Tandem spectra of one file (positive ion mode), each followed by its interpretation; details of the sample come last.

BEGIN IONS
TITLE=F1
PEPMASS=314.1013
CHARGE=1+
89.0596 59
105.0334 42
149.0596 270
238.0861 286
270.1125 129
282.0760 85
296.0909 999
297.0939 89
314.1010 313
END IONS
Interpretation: Likely formula C17H15NO5 ([M+H]+, ion C17H16NO5+). Confidence 0.92. tR 1.5 min.
Assigned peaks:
  314.1010 = C17H16NO5+ (precursor)
  296.0909 = C17H14NO4+ (H2O lost)
  282.0760 = C16H12NO4+ (CH4O lost)
  270.1125 = C16H16NO3+ (CO2 lost)
  238.0861 = C15H12NO2+ (C2H4O3 lost)
  149.0596 = C9H9O2+ (C8H7NO3 lost)
  105.0334 = C7H5O+

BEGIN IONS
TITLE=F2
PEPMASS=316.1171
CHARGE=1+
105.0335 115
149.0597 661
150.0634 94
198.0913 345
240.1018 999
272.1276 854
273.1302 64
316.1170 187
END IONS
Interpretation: Likely formula C17H17NO5 ([M+H]+, ion C17H18NO5+). Confidence 0.89. tR 1.7 min.
Assigned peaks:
  316.1170 = C17H18NO5+ (precursor)
  272.1276 = C16H18NO3+ (CO2 lost)
  240.1018 = C15H14NO2+ (C2H4O3 lost)
  198.0913 = C13H12NO+ (C4H6O4 lost)
  149.0597 = C9H9O2+ (C8H9NO3 lost)
  105.0335 = C7H5O+

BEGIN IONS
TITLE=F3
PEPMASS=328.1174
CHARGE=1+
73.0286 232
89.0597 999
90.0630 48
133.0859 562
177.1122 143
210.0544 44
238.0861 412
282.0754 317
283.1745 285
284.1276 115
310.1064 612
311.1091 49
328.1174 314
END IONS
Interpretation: Likely formula C18H17NO5 ([M+H]+, ion C18H18NO5+). Confidence 0.76. tR 1.8 min.
Assigned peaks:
  328.1174 = C18H18NO5+ (precursor)
  310.1064 = C18H16NO4+ (H2O lost)
  284.1276 = C17H18NO3+ (CO2 lost)
  282.0754 = C16H12NO4+ (C2H6O lost)
  238.0861 = C15H12NO2+ (C3H6O3 lost)
  210.0544 = C13H8NO2+ (C5H10O3 lost)
  73.0286 = C3H5O2+

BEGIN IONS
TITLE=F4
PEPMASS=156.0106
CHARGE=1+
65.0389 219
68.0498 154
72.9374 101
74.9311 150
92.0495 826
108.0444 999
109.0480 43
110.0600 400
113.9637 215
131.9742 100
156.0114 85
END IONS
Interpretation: C6H7NO3S, seen as [M+H-H2O]+; assigned to Sulfanilic acid, Nc1ccc(S(=O)(=O)O)cc1. Class: Benzene and substituted derivatives. Confidence 0.96. tR 1.9 min.
Assigned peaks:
  156.0114 = C6H6NO2S+ (precursor)
  113.9637 = C3NO2S+ (C3H6 lost)
  108.0444 = C6H6NO+ (OS lost)
  92.0495 = C6H6N+ (O2S lost)
  68.0498 = C4H6N+ (C2O2S lost)
  65.0389 = C5H5+ (CHNO2S lost)
Possible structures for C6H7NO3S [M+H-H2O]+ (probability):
  Sulfanilic acid, Nc1ccc(S(=O)(=O)O)cc1, p=96%
  not listed, p=4%

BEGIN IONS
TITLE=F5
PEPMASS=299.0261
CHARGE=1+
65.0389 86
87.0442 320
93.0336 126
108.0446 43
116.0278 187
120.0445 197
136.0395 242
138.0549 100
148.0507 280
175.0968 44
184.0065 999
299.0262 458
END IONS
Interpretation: Likely formula C10H10N4O3S2 ([M+H]+, ion C10H11N4O3S2+). Class: Benzene and substituted derivatives. Confidence 0.99. tR 2.1 min.
Assigned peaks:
  299.0262 = C10H11N4O3S2+ (precursor)
  184.0065 = C7H6NO3S+ (C3H5N3S lost)
  175.0968 = C9H11N4+ (CO3S2 lost)
  148.0507 = C7H6N3O+ (C3H5NO2S2 lost)
  138.0549 = C7H8NO2+ (C3H3N3OS2 lost)
  136.0395 = C7H6NO2+ (C3H5N3OS2 lost)
  120.0445 = C7H6NO+ (C3H5N3O2S2 lost)
  116.0278 = C3H6N3S+ (C7H5NO3S lost)
  108.0446 = C6H6NO+ (C4H5N3O2S2 lost)
  93.0336 = C6H5O+
  87.0442 = C4H7O2+
  65.0389 = C5H5+
Possible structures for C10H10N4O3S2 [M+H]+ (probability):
  Cc1nnc(NS(=O)(=O)c2ccc(NC=O)cc2)s1 (in silico), p=22%
  not listed, p=78%

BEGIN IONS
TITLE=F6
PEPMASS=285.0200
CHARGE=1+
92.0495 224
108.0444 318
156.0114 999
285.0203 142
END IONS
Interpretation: C10H9ClN4O2S, seen as [M+H]+. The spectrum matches Sulfachloropyridazine, Nc1ccc(S(=O)(=O)Nc2ccc(Cl)nn2)cc1 (MSI level 2). Class: Benzene and substituted derivatives. tR 2.2 min.
Assigned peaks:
  285.0203 = C10H10ClN4O2S+ (precursor)
  156.0114 = C6H6NO2S+ (C4H4ClN3 lost)
  108.0444 = C6H6NO+ (C4H4ClN3OS lost)
  92.0495 = C6H6N+ (C4H4ClN3O2S lost)

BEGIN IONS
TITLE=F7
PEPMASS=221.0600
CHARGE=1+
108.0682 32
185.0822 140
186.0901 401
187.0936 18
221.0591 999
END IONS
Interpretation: Likely formula C10H9ClN4 ([M+H]+, ion C10H10ClN4+). Confidence 0.98. tR 2.2 min.
Assigned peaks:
  221.0591 = C10H10ClN4+ (precursor)
  186.0901 = C10H10N4+•
  185.0822 = C10H9N4+ (HCl lost)
Possible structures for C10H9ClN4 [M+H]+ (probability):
  4-N-(6-chloropyridazin-3-yl)benzene-1,4-diamine, Nc1ccc(Nc2ccc(Cl)nn2)cc1, p=15%
  4-N-(5-chloropyrimidin-2-yl)benzene-1,4-diamine, Nc1ccc(Nc2ncc(Cl)cn2)cc1, p=4%
  Nc1ccc(Nc2nccc(Cl)n2)cc1 (in silico), p=3%
  not listed, p=78%

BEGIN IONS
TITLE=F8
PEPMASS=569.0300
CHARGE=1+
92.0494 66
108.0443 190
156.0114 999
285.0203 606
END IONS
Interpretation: Composition C20H19Cl2N8O4S2+; not identified further. Class: Benzene and substituted derivatives. Confidence 1.00. tR 2.2 min.
Assigned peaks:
  108.0443 = C6H6NO+
  92.0494 = C6H6N+

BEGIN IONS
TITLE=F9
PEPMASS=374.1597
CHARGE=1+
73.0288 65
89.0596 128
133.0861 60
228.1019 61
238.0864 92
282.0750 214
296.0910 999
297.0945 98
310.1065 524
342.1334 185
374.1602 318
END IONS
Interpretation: Likely formula C20H23NO6 ([M+H]+, ion C20H24NO6+). Confidence 0.94. tR 2.2 min.
Assigned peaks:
  374.1602 = C20H24NO6+ (precursor)
  342.1334 = C19H20NO5+ (CH4O lost)
  310.1065 = C18H16NO4+ (C2H8O2 lost)
  296.0910 = C17H14NO4+ (C3H10O2 lost)
  238.0864 = C15H12NO2+ (C5H12O4 lost)
  228.1019 = C14H14NO2+ (C6H10O4 lost)
  89.0596 = C4H9O2+
  73.0288 = C3H5O2+

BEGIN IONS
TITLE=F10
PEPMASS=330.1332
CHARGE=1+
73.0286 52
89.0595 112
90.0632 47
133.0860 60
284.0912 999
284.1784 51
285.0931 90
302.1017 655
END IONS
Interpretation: Likely formula C18H19NO5 ([M+H]+, ion C18H20NO5+). Confidence 0.96. tR 2.9 min.
Assigned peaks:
  302.1017 = C16H16NO5+ (C2H4 lost)
  284.0912 = C16H14NO4+ (C2H6O lost)
  73.0286 = C3H5O2+

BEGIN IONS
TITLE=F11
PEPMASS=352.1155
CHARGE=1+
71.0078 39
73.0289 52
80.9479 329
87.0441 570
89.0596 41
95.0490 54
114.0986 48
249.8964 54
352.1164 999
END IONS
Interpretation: Likely formula C18H19NO5 ([M+Na]+, ion C18H19NNaO5+). This ion alone may not settle the call. Confidence 0.91. tR 2.9 min.
Assigned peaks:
  352.1164 = C18H19NNaO5+ (precursor)
  95.0490 = C6H7O+
  87.0441 = C4H7O2+
  73.0289 = C3H5O2+

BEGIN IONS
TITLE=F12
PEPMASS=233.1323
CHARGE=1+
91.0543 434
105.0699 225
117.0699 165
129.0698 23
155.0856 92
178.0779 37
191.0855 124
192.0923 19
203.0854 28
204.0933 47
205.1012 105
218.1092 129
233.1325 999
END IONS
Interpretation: Composition C18H17+; not identified further. Confidence 1.00. tR 3.0 min.
Assigned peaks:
  233.1325 = C18H17+ (precursor)
  218.1092 = C17H14+•
  205.1012 = C16H13+ (C2H4 lost)
  204.0933 = C16H12+•
  203.0854 = C16H11+ (C2H6 lost)
  191.0855 = C15H11+ (C3H6 lost)
  155.0856 = C12H11+ (C6H6 lost)
  129.0698 = C10H9+ (C8H8 lost)
  117.0699 = C9H9+ (C9H8 lost)
  105.0699 = C8H9+ (C10H8 lost)
  91.0543 = C7H7+ (C11H10 lost)

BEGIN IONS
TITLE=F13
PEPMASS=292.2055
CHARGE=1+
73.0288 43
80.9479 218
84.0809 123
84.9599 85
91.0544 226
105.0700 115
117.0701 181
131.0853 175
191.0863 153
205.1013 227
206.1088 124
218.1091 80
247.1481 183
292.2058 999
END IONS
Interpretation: Likely formula C21H25N ([M+H]+, ion C21H26N+). Confidence 0.97. tR 3.2 min.
Assigned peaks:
  292.2058 = C21H26N+ (precursor)
  247.1481 = C19H19+ (C2H7N lost)
  218.1091 = C17H14+•
  206.1088 = C16H14+•
  205.1013 = C16H13+ (C5H13N lost)
  191.0863 = C15H11+ (C6H15N lost)
  131.0853 = C10H11+ (C11H15N lost)
  117.0701 = C9H9+ (C12H17N lost)
  105.0700 = C8H9+ (C13H17N lost)
  91.0544 = C7H7+
  84.0809 = C5H10N+
Possible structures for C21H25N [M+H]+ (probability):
  Melitracen, CN(C)CCC=C1c2ccccc2C(C)(C)c2ccccc21, p=30%
  CN(C)CCCC12CCC(c3ccccc31)c1ccccc12, p=9%
  CC1Cc2ccccc2C(=CCCN(C)C)c2ccccc21, p=7%
  CNCCCCC12CCC(c3ccccc31)c1ccccc12 (in silico), p=4%
  not listed, p=50%

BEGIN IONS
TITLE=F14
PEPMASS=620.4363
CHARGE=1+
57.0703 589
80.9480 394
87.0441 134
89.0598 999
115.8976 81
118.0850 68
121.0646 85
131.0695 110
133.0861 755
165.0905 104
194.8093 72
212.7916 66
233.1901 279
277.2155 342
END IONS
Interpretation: Composition C32H62NO10+; not identified further. Confidence 1.00. tR 4.5 min.
Assigned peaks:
  277.2155 = C18H29O2+
  233.1901 = C16H25O+
  165.0905 = C10H13O2+
  131.0695 = C6H11O3+
  121.0646 = C8H9O+
  89.0598 = C4H9O2+
  87.0441 = C4H7O2+
  57.0703 = C4H9+

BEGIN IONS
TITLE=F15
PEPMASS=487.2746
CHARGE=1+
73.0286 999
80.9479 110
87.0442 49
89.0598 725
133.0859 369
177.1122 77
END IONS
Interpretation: Ion formula probably C21H43O12+. Confidence 0.54. tR 5.1 min.
Assigned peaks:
  177.1122 = C8H17O4+
  89.0598 = C4H9O2+
  87.0442 = C4H7O2+
  73.0286 = C3H5O2+
Possible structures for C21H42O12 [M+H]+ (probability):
  O=COCCOCCOCCOCCOCCOCCOCCOCCOCCOCCO (in silico), p=14%
  not listed, p=86%

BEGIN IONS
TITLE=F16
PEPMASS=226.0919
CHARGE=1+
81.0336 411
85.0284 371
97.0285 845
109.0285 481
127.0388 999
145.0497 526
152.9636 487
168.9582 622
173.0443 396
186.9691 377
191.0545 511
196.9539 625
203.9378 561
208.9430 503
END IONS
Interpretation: Likely formula C7H12O7 ([M+NH4]+, ion C7H16NO7+). Confidence 0.99. tR 9.0 min.
Assigned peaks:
  191.0545 = C7H11O6+ (H2O + NH3 lost)
  173.0443 = C7H9O5+ (2 H2O + NH3 lost)
  145.0497 = C6H9O4+ (CH7NO3 lost)
  127.0388 = C6H7O3+ (CH9NO4 lost)
  109.0285 = C6H5O2+ (CH11NO5 lost)
  97.0285 = C5H5O2+ (C2H11NO5 lost)
  85.0284 = C4H5O2+ (C3H11NO5 lost)
  81.0336 = C5H5O+ (C2H11NO6 lost)
Possible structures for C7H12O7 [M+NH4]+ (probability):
  [(2R,3R,4S,5R)-2,3,4,5-tetrahydroxy-6-oxohexyl] formate, O=COCC(O)C(O)C(O)C(O)C=O, p=16%
  (2,3,4,5,6-pentahydroxycyclohexyl) formate, O=COC1C(O)C(O)C(O)C(O)C1O, p=10%
  not listed, p=74%

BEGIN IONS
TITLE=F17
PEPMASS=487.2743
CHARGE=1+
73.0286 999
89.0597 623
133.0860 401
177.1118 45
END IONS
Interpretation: Ion formula probably C21H43O12+. This ion alone may not settle the call. Confidence 0.87. tR 9.0 min.
Assigned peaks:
  177.1118 = C8H17O4+
  89.0597 = C4H9O2+
  73.0286 = C3H5O2+

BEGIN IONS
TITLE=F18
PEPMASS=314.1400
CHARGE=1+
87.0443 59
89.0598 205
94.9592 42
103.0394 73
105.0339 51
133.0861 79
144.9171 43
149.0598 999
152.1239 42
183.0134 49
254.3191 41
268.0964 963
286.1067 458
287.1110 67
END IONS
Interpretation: Composition C18H20NO4+; not identified further. Class: Coumarins and derivatives. Confidence 1.00. tR 9.2 min.
Assigned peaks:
  286.1067 = C16H16NO4+ (C2H4 lost)
  268.0964 = C16H14NO3+ (C2H6O lost)
  149.0598 = C9H9O2+ (C9H11NO2 lost)
  105.0339 = C7H5O+
  103.0394 = C4H7O3+
  87.0443 = C4H7O2+

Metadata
Acquired on: Q Exactive
Preparation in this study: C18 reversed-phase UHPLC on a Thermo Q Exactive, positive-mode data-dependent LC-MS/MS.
Material: standard mix
Run type: standard
Method: C18 reversed-phase UHPLC, Q Exactive, positive mode
Project: EMP 500 Metabolomics
Tags: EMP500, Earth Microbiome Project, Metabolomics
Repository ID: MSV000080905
